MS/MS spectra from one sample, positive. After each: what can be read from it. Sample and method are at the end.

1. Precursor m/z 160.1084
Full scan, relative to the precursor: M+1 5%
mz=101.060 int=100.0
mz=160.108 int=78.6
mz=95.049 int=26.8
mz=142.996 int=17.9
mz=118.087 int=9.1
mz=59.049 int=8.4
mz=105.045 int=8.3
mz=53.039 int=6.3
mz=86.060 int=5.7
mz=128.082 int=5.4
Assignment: Likely formula C6H13N3O2 ([M+H]+, ion C6H14N3O2+). Likely class: Carboxylic acids and derivatives. Confidence 0.99. Observed at 306 s. CE 30.
Peak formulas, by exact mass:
- 53.039: C4H5+
- 59.049: C3H7O+
- 86.060: C4H8NO+ (loss of C2H6N2O)
- 101.060: C5H9O2+ (loss of CH5N3)
- 118.087: C5H12NO2+ (loss of CH2N2)
- 128.082: C5H10N3O+ (loss of CH4O)
- 160.108: C6H14N3O2+ precursor
Candidates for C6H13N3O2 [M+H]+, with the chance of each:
- Guanidinobutyric acid methyl ester, COC(=O)CCCNC(=N)N: 0.29
- none of these: 0.71

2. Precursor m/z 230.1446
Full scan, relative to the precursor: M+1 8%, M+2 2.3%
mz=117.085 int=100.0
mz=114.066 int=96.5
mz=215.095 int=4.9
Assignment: No annotation. Observed at 308 s. CE 30.

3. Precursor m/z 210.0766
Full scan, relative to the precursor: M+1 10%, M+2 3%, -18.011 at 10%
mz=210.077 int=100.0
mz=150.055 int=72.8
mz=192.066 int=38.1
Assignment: Tentative composition C10H12NO4+. May be an in-source fragment. Confidence 0.64. Observed at 309 s. CE 30.
Peak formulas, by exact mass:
- 150.055: C8H8NO2+ (loss of C2H4O2)
- 192.066: C10H10NO3+ (loss of H2O)
- 210.077: C10H12NO4+ precursor

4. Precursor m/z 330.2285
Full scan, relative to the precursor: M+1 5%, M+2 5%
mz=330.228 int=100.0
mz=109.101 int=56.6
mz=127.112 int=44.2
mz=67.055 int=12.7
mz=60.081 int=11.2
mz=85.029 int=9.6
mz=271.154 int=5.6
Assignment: Likely formula C17H31NO5 ([M+H]+, ion C17H32NO5+). Confidence 0.90. Observed at 311 s. CE 30.
Peak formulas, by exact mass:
- 60.081: C3H10N+
- 67.055: C5H7+
- 85.029: C4H5O2+
- 109.101: C8H13+
- 127.112: C8H15O+
- 271.154: C14H23O5+ (loss of C3H9N)
- 330.228: C17H32NO5+ precursor

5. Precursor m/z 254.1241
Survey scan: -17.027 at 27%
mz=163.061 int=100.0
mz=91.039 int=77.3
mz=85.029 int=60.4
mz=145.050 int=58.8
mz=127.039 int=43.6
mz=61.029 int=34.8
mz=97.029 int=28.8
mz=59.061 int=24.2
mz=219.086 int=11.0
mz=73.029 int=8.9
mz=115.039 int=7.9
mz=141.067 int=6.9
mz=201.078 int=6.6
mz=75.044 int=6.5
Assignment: Likely formula C9H16O7 ([M+NH4]+, ion C9H20NO7+). Confidence 0.94. Observed at 313 s. CE 30.
Peak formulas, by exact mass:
- 61.029: C2H5O2+
- 73.029: C3H5O2+
- 75.044: C3H7O2+
- 85.029: C4H5O2+
- 91.039: C3H7O3+
- 97.029: C5H5O2+
- 115.039: C5H7O3+
- 127.039: C6H7O3+
- 145.050: C6H9O4+
- 163.061: C6H11O5+ (loss of C3H9NO2)
- 219.086: C9H15O6+ (loss of H2O + NH3)
Candidates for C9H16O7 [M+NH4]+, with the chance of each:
- CC(=O)COC1OC(CO)C(O)C(O)C1O: 0.14
- 2-(hydroxymethyl)-6-(oxiran-2-ylmethoxy)oxane-3,4,5-triol, OCC1OC(OCC2CO2)C(O)C(O)C1O: 0.08
- COC1COC2C(O1)OC(CO)C(O)C2O: 0.03
- none of these: 0.75

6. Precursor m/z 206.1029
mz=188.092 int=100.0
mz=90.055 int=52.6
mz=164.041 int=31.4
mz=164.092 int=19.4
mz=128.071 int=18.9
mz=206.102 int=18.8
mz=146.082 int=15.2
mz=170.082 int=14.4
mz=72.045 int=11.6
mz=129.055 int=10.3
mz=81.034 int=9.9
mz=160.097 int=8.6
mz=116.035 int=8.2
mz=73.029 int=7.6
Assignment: Likely formula C8H15NO5 ([M+H]+, ion C8H16NO5+). Likely class: Carboxylic acids and derivatives. Confidence 0.96. Observed at 315 s. CE 30.
Peak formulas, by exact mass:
- 72.045: C3H6NO+
- 73.029: C3H5O2+
- 81.034: C5H5O+
- 90.055: C3H8NO2+
- 116.035: C4H6NO3+ (loss of C4H10O2)
- 128.071: C6H10NO2+ (loss of C2H6O3)
- 129.055: C6H9O3+ (loss of C2H7NO2)
- 146.082: C6H12NO3+ (loss of C2H4O2)
- 160.097: C7H14NO3+ (loss of CH2O2)
- 164.092: C6H14NO4+ (loss of C2H2O)
- 170.082: C8H12NO3+ (loss of 2 H2O)
- 188.092: C8H14NO4+ (loss of H2O)
- 206.102: C8H16NO5+ precursor
Candidates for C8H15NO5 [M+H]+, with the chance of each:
- 3-[(2,3-dihydroxy-3-methylbutanoyl)amino]propanoic acid, CC(C)(O)C(O)C(=O)NCCC(=O)O: 0.12
- 3-[(2,4-dihydroxy-3-methylbutanoyl)amino]propanoic acid, CC(CO)C(O)C(=O)NCCC(=O)O: 0.05
- none of these: 0.83

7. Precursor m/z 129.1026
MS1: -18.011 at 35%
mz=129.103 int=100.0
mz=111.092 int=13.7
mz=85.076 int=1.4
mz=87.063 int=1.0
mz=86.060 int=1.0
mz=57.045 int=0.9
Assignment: Likely formula C6H12N2O ([M+H]+, ion C6H13N2O+). Confidence 0.88. Observed at 315 s. CE 30.
Peak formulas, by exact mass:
- 57.045: C2H5N2+ (loss of C4H8O)
- 85.076: C4H9N2+ (loss of C2H4O)
- 86.060: C4H8NO+ (loss of C2H5N)
- 111.092: C6H11N2+ (loss of H2O)
- 129.103: C6H13N2O+ precursor

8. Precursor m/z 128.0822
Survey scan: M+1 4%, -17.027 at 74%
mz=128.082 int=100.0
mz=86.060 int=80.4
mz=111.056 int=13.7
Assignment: The ion is C5H10N3O+. Confidence 1.00. Observed at 316 s. CE 30.
Peak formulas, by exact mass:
- 86.060: C4H8NO+ (loss of CH2N2)
- 111.056: C5H7N2O+ (loss of NH3)
- 128.082: C5H10N3O+ precursor

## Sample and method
Organism: Homo sapiens
Acquired on: Thermo Q Exactive Plus Orbitrap
Study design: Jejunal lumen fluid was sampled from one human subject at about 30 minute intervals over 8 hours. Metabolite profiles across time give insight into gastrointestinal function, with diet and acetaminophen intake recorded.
Run details: time: time point 13; method: HILIC, positive mode; material: jejunum lumen supernatant; factor: Time point 13
Data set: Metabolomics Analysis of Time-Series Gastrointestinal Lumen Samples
